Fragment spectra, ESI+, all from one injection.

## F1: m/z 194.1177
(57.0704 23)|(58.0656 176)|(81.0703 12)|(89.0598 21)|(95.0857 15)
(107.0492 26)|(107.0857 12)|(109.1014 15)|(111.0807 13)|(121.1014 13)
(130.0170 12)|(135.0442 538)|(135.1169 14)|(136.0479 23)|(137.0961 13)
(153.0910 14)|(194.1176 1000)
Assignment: The ion is C11H16NO2+. It comes off at 4.4 min.
Peak assignments: 194.1176 C11H16NO2+ precursor | 135.0442 C8H7O2+ (loss of C3H9N) | 107.0492 C7H7O+ (loss of C4H9NO) | 58.0656 C3H8N+ (loss of C8H8O2) | 57.0704 C4H9+ (loss of C7H7NO2)
Structure candidates for C11H16NO2 [M]+, most likely first: (4-carboxyphenyl)methyl-trimethylazanium, C[N+](C)(C)Cc1ccc(C(=O)O)cc1 (0.30) | none of these (0.70)

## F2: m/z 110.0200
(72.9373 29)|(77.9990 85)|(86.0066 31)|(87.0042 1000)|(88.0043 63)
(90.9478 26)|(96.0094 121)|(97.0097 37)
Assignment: Unknown. It comes off at 4.4 min.

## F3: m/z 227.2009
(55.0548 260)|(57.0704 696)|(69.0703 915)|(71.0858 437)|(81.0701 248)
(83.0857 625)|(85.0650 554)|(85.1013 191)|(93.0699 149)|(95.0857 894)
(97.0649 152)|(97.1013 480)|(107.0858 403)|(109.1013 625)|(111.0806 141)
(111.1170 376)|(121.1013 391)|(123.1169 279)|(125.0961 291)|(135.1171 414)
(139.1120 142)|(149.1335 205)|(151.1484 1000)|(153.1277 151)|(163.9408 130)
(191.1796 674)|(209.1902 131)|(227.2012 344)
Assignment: C14H27O2+; most likely C14H26O2 as [M+H]+. No structure assigned. It comes off at 4.4 min.
Peak assignments: 227.2012 C14H27O2+ precursor | 209.1902 C14H25O+ (loss of H2O) | 191.1796 C14H23+ (loss of 2 H2O) | 153.1277 C10H17O+ (loss of C4H10O) | 151.1484 C11H19+ (loss of C3H8O2) | 149.1335 C11H17+ (loss of C3H10O2) | 139.1120 C9H15O+ (loss of C5H12O) | 125.0961 C8H13O+ (loss of C6H14O) | 123.1169 C9H15+ (loss of C5H12O2) | 121.1013 C9H13+ (loss of C5H14O2) | 111.1170 C8H15+ (loss of C6H12O2) | 111.0806 C7H11O+ (loss of C7H16O) | 109.1013 C8H13+ (loss of C6H14O2) | 107.0858 C8H11+ (loss of C6H16O2) | 97.1013 C7H13+ (loss of C7H14O2) | 97.0649 C6H9O+ (loss of C8H18O) | 95.0857 C7H11+ (loss of C7H16O2) | 93.0699 C7H9+ (loss of C7H18O2) | 85.1013 C6H13+ (loss of C8H14O2) | 85.0650 C5H9O+ (loss of C9H18O) | 83.0857 C6H11+ (loss of C8H16O2) | 81.0701 C6H9+ (loss of C8H18O2) | 71.0858 C5H11+ (loss of C9H16O2) | 69.0703 C5H9+ (loss of C9H18O2) | 57.0704 C4H9+ (loss of C10H18O2) | 55.0548 C4H7+ (loss of C10H20O2)

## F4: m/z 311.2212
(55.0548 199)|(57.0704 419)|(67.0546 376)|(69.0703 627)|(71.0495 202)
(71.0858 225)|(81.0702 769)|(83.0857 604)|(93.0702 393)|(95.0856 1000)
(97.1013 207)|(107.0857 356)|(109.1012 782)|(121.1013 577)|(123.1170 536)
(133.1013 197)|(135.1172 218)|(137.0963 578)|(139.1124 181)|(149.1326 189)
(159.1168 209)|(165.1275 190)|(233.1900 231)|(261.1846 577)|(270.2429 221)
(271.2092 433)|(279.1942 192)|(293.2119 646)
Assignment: The ion is C18H31O4+. It comes off at 4.5 min.
Peak assignments: 293.2119 C18H29O3+ (loss of H2O) | 261.1846 C17H25O2+ (loss of CH6O2) | 233.1900 C16H25O+ (loss of C2H6O3) | 165.1275 C11H17O+ (loss of C7H14O3) | 159.1168 C12H15+ (loss of C6H16O4) | 149.1326 C11H17+ (loss of C7H14O4) | 139.1124 C9H15O+ (loss of C9H16O3) | 137.0963 C9H13O+ (loss of C9H18O3) | 135.1172 C10H15+ (loss of C8H16O4) | 133.1013 C10H13+ (loss of C8H18O4) | 123.1170 C9H15+ (loss of C9H16O4) | 121.1013 C9H13+ (loss of C9H18O4) | 109.1012 C8H13+ | 107.0857 C8H11+ | 97.1013 C7H13+ | 95.0856 C7H11+ | 93.0702 C7H9+ | 83.0857 C6H11+ | 81.0702 C6H9+ | 71.0858 C5H11+ | 71.0495 C4H7O+ | 69.0703 C5H9+ | 67.0546 C5H7+ | 57.0704 C4H9+ | 55.0548 C4H7+

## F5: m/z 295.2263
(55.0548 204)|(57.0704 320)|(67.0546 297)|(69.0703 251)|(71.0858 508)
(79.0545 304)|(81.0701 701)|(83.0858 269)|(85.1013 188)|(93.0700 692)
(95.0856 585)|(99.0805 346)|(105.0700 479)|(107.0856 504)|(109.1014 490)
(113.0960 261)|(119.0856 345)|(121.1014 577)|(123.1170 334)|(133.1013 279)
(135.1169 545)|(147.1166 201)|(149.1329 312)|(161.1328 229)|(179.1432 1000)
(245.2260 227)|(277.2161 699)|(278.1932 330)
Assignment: C18H31O3+; most likely C18H30O3 as [M+H]+. No structure assigned. It comes off at 4.5 min.
Peak assignments: 277.2161 C18H29O2+ (loss of H2O) | 179.1432 C12H19O+ (loss of C6H12O2) | 161.1328 C12H17+ (loss of C6H14O3) | 149.1329 C11H17+ (loss of C7H14O3) | 147.1166 C11H15+ (loss of C7H16O3) | 135.1169 C10H15+ (loss of C8H16O3) | 133.1013 C10H13+ (loss of C8H18O3) | 123.1170 C9H15+ (loss of C9H16O3) | 121.1014 C9H13+ (loss of C9H18O3) | 119.0856 C9H11+ (loss of C9H20O3) | 113.0960 C7H13O+ (loss of C11H18O2) | 109.1014 C8H13+ (loss of C10H18O3) | 107.0856 C8H11+ (loss of C10H20O3) | 105.0700 C8H9+ (loss of C10H22O3) | 99.0805 C6H11O+ (loss of C12H20O2) | 95.0856 C7H11+ | 93.0700 C7H9+ | 85.1013 C6H13+ | 83.0858 C6H11+ | 81.0701 C6H9+ | 79.0545 C6H7+ | 71.0858 C5H11+ | 69.0703 C5H9+ | 67.0546 C5H7+ | 57.0704 C4H9+ | 55.0548 C4H7+

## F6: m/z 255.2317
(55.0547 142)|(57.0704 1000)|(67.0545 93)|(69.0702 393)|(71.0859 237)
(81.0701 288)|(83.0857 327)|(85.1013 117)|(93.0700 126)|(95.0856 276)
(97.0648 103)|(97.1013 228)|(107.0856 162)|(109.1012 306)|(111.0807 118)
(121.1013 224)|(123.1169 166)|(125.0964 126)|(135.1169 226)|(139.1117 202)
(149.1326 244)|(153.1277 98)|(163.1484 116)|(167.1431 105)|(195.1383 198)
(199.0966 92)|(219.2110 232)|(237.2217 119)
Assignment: The ion is C16H31O2+. Class: Fatty Acyls. It comes off at 4.6 min.
Peak assignments: 237.2217 C16H29O+ (loss of H2O) | 219.2110 C16H27+ (loss of 2 H2O) | 167.1431 C11H19O+ (loss of C5H12O) | 153.1277 C10H17O+ (loss of C6H14O) | 139.1117 C9H15O+ (loss of C7H16O) | 135.1169 C10H15+ (loss of C6H16O2) | 125.0964 C8H13O+ (loss of C8H18O) | 123.1169 C9H15+ (loss of C7H16O2) | 121.1013 C9H13+ (loss of C7H18O2) | 111.0807 C7H11O+ (loss of C9H20O) | 109.1012 C8H13+ (loss of C8H18O2) | 107.0856 C8H11+ (loss of C8H20O2) | 97.1013 C7H13+ (loss of C9H18O2) | 97.0648 C6H9O+ (loss of C10H22O) | 95.0856 C7H11+ (loss of C9H20O2) | 93.0700 C7H9+ (loss of C9H22O2) | 85.1013 C6H13+ (loss of C10H18O2) | 83.0857 C6H11+ (loss of C10H20O2) | 81.0701 C6H9+ (loss of C10H22O2) | 71.0859 C5H11+ (loss of C11H20O2) | 69.0702 C5H9+ (loss of C11H22O2) | 67.0545 C5H7+ (loss of C11H24O2) | 57.0704 C4H9+ (loss of C12H22O2) | 55.0547 C4H7+

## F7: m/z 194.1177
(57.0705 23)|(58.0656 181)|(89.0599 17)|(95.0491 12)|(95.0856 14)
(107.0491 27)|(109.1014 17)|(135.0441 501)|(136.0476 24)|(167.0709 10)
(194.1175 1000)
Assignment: C11H16NO2+; most likely C11H16NO2 as [M]+. No structure assigned. It comes off at 4.6 min.
Peak assignments: 194.1175 C11H16NO2+ precursor | 135.0441 C8H7O2+ (loss of C3H9N) | 107.0491 C7H7O+ (loss of C4H9NO) | 58.0656 C3H8N+ (loss of C8H8O2) | 57.0705 C4H9+ (loss of C7H7NO2)
Structure candidates for C11H16NO2 [M]+, most likely first: (4-carboxyphenyl)methyl-trimethylazanium, C[N+](C)(C)Cc1ccc(C(=O)O)cc1 (0.57) | (3-carboxyphenyl)methyl-trimethylazanium, C[N+](C)(C)Cc1cccc(C(=O)O)c1 (0.06) | none of these (0.37)

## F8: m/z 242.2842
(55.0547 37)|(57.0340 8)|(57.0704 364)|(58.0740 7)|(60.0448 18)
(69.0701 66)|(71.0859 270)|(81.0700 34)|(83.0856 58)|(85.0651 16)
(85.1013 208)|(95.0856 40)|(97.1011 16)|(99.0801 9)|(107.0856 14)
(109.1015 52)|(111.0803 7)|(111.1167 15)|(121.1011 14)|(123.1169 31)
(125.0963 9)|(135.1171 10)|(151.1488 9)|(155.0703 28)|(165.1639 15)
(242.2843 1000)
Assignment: The ion is C16H36N+. Class: Organonitrogen compounds. It comes off at 4.7 min.
Peak assignments: 242.2843 C16H36N+ precursor | 111.1167 C8H15+ (loss of C8H21N) | 97.1011 C7H13+ (loss of C9H23N) | 85.1013 C6H13+ (loss of C10H23N) | 83.0856 C6H11+ (loss of C10H25N) | 71.0859 C5H11+ (loss of C11H25N) | 69.0701 C5H9+ (loss of C11H27N) | 57.0704 C4H9+ (loss of C12H27N) | 55.0547 C4H7+ (loss of C12H29N)

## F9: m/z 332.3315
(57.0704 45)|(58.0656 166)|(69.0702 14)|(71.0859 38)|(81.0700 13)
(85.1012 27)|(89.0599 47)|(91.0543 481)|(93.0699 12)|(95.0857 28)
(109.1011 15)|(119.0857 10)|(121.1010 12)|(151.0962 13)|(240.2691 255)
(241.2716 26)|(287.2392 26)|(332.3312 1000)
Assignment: Benzyl-dimethyl-tetradecylammonium, CCCCCCCCCCCCCC[N+](C)(C)Cc1ccccc1 or a close isomer (C23H42N, [M]+). Class: Benzene and substituted derivatives. It comes off at 5.0 min.
Peak assignments: 332.3312 C23H42N+ precursor | 240.2691 C16H34N+ (loss of C7H8) | 95.0857 C7H11+ | 91.0543 C7H7+ | 85.1012 C6H13+ | 71.0859 C5H11+ | 58.0656 C3H8N+ | 57.0704 C4H9+
Structure candidates for C23H42N [M]+, most likely first: Benzyl-dimethyl-tetradecylammonium, CCCCCCCCCCCCCC[N+](C)(C)Cc1ccccc1 (0.94) | none of these (0.06)

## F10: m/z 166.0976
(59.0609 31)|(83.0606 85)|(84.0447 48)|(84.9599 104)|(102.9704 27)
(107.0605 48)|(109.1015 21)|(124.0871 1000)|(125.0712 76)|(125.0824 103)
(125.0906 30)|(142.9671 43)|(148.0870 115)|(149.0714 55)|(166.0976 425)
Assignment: C8H12N3O+; most likely C8H11N3O as [M+H]+. No structure assigned. It comes off at 5.0 min.
Peak assignments: 166.0976 C8H12N3O+ precursor | 149.0714 C8H9N2O+ (loss of NH3) | 148.0870 C8H10N3+ (loss of H2O) | 125.0712 C6H9N2O+ (loss of C2H3N) | 124.0871 C6H10N3+ (loss of C2H2O) | 107.0605 C6H7N2+ (loss of C2H5NO) | 84.0447 C4H6NO+ (loss of C4H6N2) | 83.0606 C4H7N2+ (loss of C4H5NO)
Structure candidates for C8H11N3O [M+H]+, most likely first: N-(2,5-dimethylpyrimidin-4-yl)acetamide, CC(=O)Nc1nc(C)ncc1C (in silico) (0.09) | CC(=O)Nc1cnc(C)nc1C (in silico) (0.04) | CC(=O)Nc1nc(C)cnc1C (in silico) (0.04) | none of these (0.83)

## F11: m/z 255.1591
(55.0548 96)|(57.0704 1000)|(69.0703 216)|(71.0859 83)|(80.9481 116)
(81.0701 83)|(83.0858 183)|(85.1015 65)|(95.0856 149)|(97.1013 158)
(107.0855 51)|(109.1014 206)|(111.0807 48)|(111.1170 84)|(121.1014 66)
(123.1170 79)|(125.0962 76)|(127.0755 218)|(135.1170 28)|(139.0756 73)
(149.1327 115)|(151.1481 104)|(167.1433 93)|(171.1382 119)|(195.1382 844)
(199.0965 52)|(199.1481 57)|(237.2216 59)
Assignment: The ion is C14H23O4+. It comes off at 5.1 min.
Peak assignments: 199.0965 C10H15O4+ (loss of C4H8) | 195.1382 C12H19O2+ (loss of C2H4O2) | 171.1382 C10H19O2+ (loss of C4H4O2) | 167.1433 C11H19O+ (loss of C3H4O3) | 151.1481 C11H19+ (loss of C3H4O4) | 149.1327 C11H17+ (loss of C3H6O4) | 139.0756 C8H11O2+ (loss of C6H12O2) | 127.0755 C7H11O2+ (loss of C7H12O2) | 125.0962 C8H13O+ (loss of C6H10O3) | 123.1170 C9H15+ (loss of C5H8O4) | 121.1014 C9H13+ (loss of C5H10O4) | 111.1170 C8H15+ (loss of C6H8O4) | 111.0807 C7H11O+ (loss of C7H12O3) | 109.1014 C8H13+ (loss of C6H10O4) | 107.0855 C8H11+ (loss of C6H12O4) | 97.1013 C7H13+ (loss of C7H10O4) | 95.0856 C7H11+ (loss of C7H12O4) | 85.1015 C6H13+ (loss of C8H10O4) | 83.0858 C6H11+ (loss of C8H12O4) | 81.0701 C6H9+ (loss of C8H14O4) | 71.0859 C5H11+ (loss of C9H12O4) | 69.0703 C5H9+ (loss of C9H14O4) | 57.0704 C4H9+ (loss of C10H14O4) | 55.0548 C4H7+

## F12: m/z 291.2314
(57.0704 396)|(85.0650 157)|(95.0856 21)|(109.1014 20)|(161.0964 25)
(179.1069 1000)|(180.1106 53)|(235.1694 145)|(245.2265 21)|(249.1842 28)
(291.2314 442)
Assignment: C19H31O2+; most likely C19H30O2 as [M+H]+. No structure assigned. It comes off at 5.1 min.
Peak assignments: 291.2314 C19H31O2+ precursor | 235.1694 C15H23O2+ (loss of C4H8) | 179.1069 C11H15O2+ (loss of C8H16) | 85.0650 C5H9O+ | 57.0704 C4H9+
Structure candidates for C19H30O2 [M+H]+, most likely first: 1-(3,5-ditert-butyl-4-hydroxyphenyl)pentan-1-one, CCCCC(=O)c1cc(C(C)(C)C)c(O)c(C(C)(C)C)c1 (0.10) | none of these (0.90)

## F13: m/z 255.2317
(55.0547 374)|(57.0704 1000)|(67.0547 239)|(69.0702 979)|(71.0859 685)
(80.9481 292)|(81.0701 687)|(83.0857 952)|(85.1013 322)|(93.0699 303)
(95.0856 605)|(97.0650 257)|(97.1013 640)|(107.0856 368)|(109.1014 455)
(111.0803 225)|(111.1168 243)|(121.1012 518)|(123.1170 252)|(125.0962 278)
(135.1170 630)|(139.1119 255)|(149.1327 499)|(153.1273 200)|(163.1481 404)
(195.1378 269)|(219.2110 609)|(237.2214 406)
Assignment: The ion is C16H31O2+. It comes off at 5.3 min.
Peak assignments: 237.2214 C16H29O+ (loss of H2O) | 219.2110 C16H27+ (loss of 2 H2O) | 153.1273 C10H17O+ (loss of C6H14O) | 139.1119 C9H15O+ (loss of C7H16O) | 135.1170 C10H15+ (loss of C6H16O2) | 125.0962 C8H13O+ (loss of C8H18O) | 123.1170 C9H15+ (loss of C7H16O2) | 121.1012 C9H13+ (loss of C7H18O2) | 111.1168 C8H15+ (loss of C8H16O2) | 111.0803 C7H11O+ (loss of C9H20O) | 109.1014 C8H13+ (loss of C8H18O2) | 107.0856 C8H11+ (loss of C8H20O2) | 97.1013 C7H13+ (loss of C9H18O2) | 97.0650 C6H9O+ (loss of C10H22O) | 95.0856 C7H11+ (loss of C9H20O2) | 93.0699 C7H9+ (loss of C9H22O2) | 85.1013 C6H13+ (loss of C10H18O2) | 83.0857 C6H11+ (loss of C10H20O2) | 81.0701 C6H9+ (loss of C10H22O2) | 71.0859 C5H11+ (loss of C11H20O2) | 69.0702 C5H9+ (loss of C11H22O2) | 67.0547 C5H7+ (loss of C11H24O2) | 57.0704 C4H9+ (loss of C12H22O2) | 55.0547 C4H7+

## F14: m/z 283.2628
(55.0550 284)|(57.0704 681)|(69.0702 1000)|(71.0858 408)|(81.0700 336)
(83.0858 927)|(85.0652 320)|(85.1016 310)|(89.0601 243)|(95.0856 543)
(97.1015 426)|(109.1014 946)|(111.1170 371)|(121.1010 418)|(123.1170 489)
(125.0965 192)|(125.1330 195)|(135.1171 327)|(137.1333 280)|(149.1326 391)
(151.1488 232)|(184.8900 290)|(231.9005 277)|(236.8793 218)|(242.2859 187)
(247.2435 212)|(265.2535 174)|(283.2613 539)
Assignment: Tentative: FA 18:1 (C18H34O2, [M+H]+). The chain is known only by its carbons and double bonds. Compound class: fatty acid. It comes off at 5.3 min.
Peak assignments: 283.2613 C18H35O2+ precursor | 265.2535 C18H33O+ (loss of H2O) | 247.2435 C18H31+ (loss of 2 H2O) | 151.1488 C11H19+ (loss of C7H16O2) | 149.1326 C11H17+ (loss of C7H18O2) | 137.1333 C10H17+ (loss of C8H18O2) | 135.1171 C10H15+ (loss of C8H20O2) | 125.0965 C8H13O+ (loss of C10H22O) | 123.1170 C9H15+ (loss of C9H20O2) | 121.1010 C9H13+ (loss of C9H22O2) | 111.1170 C8H15+ (loss of C10H20O2) | 109.1014 C8H13+ (loss of C10H22O2) | 97.1015 C7H13+ (loss of C11H22O2) | 95.0856 C7H11+ (loss of C11H24O2) | 85.1016 C6H13+ (loss of C12H22O2) | 85.0652 C5H9O+ (loss of C13H26O) | 83.0858 C6H11+ | 81.0700 C6H9+ | 71.0858 C5H11+ | 69.0702 C5H9+ | 57.0704 C4H9+ | 55.0550 C4H7+

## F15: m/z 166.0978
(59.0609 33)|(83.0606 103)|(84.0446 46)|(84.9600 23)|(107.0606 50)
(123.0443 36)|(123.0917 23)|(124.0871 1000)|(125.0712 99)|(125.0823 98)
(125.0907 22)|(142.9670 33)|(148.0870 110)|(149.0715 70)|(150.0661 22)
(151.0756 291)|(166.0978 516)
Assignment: C8H12N3O+; most likely C8H11N3O as [M+H]+. No structure assigned. It comes off at 5.4 min.
Peak assignments: 166.0978 C8H12N3O+ precursor | 149.0715 C8H9N2O+ (loss of NH3) | 148.0870 C8H10N3+ (loss of H2O) | 125.0712 C6H9N2O+ (loss of C2H3N) | 124.0871 C6H10N3+ (loss of C2H2O) | 107.0606 C6H7N2+ (loss of C2H5NO) | 84.0446 C4H6NO+ (loss of C4H6N2) | 83.0606 C4H7N2+ (loss of C4H5NO)
Structure candidates for C8H11N3O [M+H]+, most likely first: N-(2,5-dimethylpyrimidin-4-yl)acetamide, CC(=O)Nc1nc(C)ncc1C (in silico) (0.09) | CC(=O)Nc1cnc(C)nc1C (in silico) (0.04) | CC(=O)Nc1nc(C)cnc1C (in silico) (0.04) | none of these (0.83)

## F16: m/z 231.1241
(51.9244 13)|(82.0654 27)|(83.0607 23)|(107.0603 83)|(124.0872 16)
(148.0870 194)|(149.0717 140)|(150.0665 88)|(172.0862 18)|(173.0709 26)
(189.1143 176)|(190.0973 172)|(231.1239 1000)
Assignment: The ion is C12H15N4O+. It comes off at 5.5 min.
Peak assignments: 231.1239 C12H15N4O+ precursor | 190.0973 C10H12N3O+ (loss of C2H3N) | 189.1143 C10H13N4+ (loss of C2H2O) | 173.0709 C10H9N2O+ (loss of C2H6N2) | 172.0862 C10H10N3+ (loss of C2H5NO) | 150.0665 C7H8N3O+ (loss of C5H7N) | 149.0717 C8H9N2O+ (loss of C4H6N2) | 148.0870 C8H10N3+ (loss of C4H5NO) | 124.0872 C6H10N3+ (loss of C6H5NO) | 107.0603 C6H7N2+ (loss of C6H8N2O) | 83.0607 C4H7N2+ (loss of C8H8N2O) | 82.0654 C5H8N+ (loss of C7H7N3O)

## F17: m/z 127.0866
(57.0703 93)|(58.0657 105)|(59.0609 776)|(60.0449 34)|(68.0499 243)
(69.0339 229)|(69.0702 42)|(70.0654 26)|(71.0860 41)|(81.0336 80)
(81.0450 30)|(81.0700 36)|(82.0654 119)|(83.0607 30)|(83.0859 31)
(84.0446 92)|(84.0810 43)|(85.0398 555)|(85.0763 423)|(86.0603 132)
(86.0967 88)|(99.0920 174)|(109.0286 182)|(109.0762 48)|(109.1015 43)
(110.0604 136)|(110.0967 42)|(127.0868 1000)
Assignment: The ion is C6H11N2O+. It comes off at 5.6 min.
Peak assignments: 127.0868 C6H11N2O+ precursor | 110.0604 C6H8NO+ (loss of NH3) | 109.0762 C6H9N2+ (loss of H2O) | 99.0920 C5H11N2+ (loss of CO) | 86.0603 C4H8NO+ (loss of C2H3N) | 85.0763 C4H9N2+ (loss of C2H2O) | 85.0398 C3H5N2O+ (loss of C3H6) | 84.0810 C5H10N+ (loss of HNCO) | 84.0446 C4H6NO+ (loss of C2H5N) | 82.0654 C5H8N+ (loss of CH3NO) | 81.0336 C5H5O+ (loss of CH6N2) | 71.0860 C5H11+ (loss of CN2O) | 69.0702 C5H9+ (loss of CH2N2O) | 69.0339 C4H5O+ (loss of C2H6N2) | 68.0499 C4H6N+ (loss of C2H5NO) | 60.0449 C2H6NO+ (loss of C4H5N) | 59.0609 C2H7N2+ (loss of C4H4O) | 58.0657 C3H8N+ (loss of C3H3NO) | 57.0703 C4H9+ (loss of C2H2N2O)

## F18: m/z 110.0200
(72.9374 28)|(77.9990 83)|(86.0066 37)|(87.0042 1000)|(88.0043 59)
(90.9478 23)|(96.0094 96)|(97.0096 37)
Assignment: Unassigned. It comes off at 5.6 min.

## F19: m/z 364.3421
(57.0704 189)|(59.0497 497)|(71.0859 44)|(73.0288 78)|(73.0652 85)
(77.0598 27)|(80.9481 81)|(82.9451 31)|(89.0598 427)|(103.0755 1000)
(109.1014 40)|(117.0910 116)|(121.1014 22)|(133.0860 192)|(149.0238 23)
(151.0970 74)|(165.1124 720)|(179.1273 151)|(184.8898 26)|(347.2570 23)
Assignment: C20H46NO4+; most likely C20H42O4 as [M+NH4]+. No structure assigned. Class: Organooxygen compounds. It comes off at 5.6 min.
Peak assignments: 179.1273 C8H19O4+ (loss of C12H27N) | 165.1124 C7H17O4+ (loss of C13H29N) | 151.0970 C6H15O4+ | 117.0910 C6H13O2+ | 103.0755 C5H11O2+ | 73.0652 C4H9O+ | 73.0288 C3H5O2+ | 71.0859 C5H11+ | 59.0497 C3H7O+ | 57.0704 C4H9+
Structure candidates for C20H42O4 [M+NH4]+, most likely first: 1-[2-[2-(2-methoxyethoxy)ethoxy]ethoxy]tridecane, CCCCCCCCCCCCCOCCOCCOCCOC (0.49) | CCCCCCCCCCCC(C)OCCOCCOCCOC (in silico) (0.04) | none of these (0.47)

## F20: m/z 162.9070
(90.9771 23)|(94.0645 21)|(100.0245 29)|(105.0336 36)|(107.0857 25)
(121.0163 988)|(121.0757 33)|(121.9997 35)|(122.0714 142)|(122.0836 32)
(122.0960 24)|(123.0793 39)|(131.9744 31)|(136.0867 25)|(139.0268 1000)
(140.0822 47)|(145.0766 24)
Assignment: Unassigned. It comes off at 5.7 min.

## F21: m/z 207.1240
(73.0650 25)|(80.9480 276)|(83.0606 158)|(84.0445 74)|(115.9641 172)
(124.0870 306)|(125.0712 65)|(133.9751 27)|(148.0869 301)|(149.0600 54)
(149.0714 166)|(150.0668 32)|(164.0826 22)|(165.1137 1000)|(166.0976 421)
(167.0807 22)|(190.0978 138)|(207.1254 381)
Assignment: The ion is C10H15N4O+. It comes off at 5.7 min.
Peak assignments: 207.1254 C10H15N4O+ precursor | 190.0978 C10H12N3O+ (loss of NH3) | 166.0976 C8H12N3O+ (loss of C2H3N) | 165.1137 C8H13N4+ (loss of C2H2O) | 149.0714 C8H9N2O+ (loss of C2H6N2) | 148.0869 C8H10N3+ (loss of C2H5NO) | 125.0712 C6H9N2O+ (loss of C4H6N2) | 124.0870 C6H10N3+ (loss of C4H5NO) | 84.0445 C4H6NO+ (loss of C6H9N3) | 83.0606 C4H7N2+ (loss of C6H8N2O)

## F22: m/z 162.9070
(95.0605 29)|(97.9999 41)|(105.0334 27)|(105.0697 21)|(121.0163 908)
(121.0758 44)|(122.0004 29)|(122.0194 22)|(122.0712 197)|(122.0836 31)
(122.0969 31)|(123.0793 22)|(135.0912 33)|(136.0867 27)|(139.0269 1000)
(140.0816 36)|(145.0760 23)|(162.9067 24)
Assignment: Not annotated. It comes off at 5.8 min.

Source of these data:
Source given for the study: environmental samples
Mass spectrometer: Q Exactive
Preparation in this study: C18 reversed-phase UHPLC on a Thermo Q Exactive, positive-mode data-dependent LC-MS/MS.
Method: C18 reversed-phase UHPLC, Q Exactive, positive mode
Data set: EMP 500 Metabolomics
MassIVE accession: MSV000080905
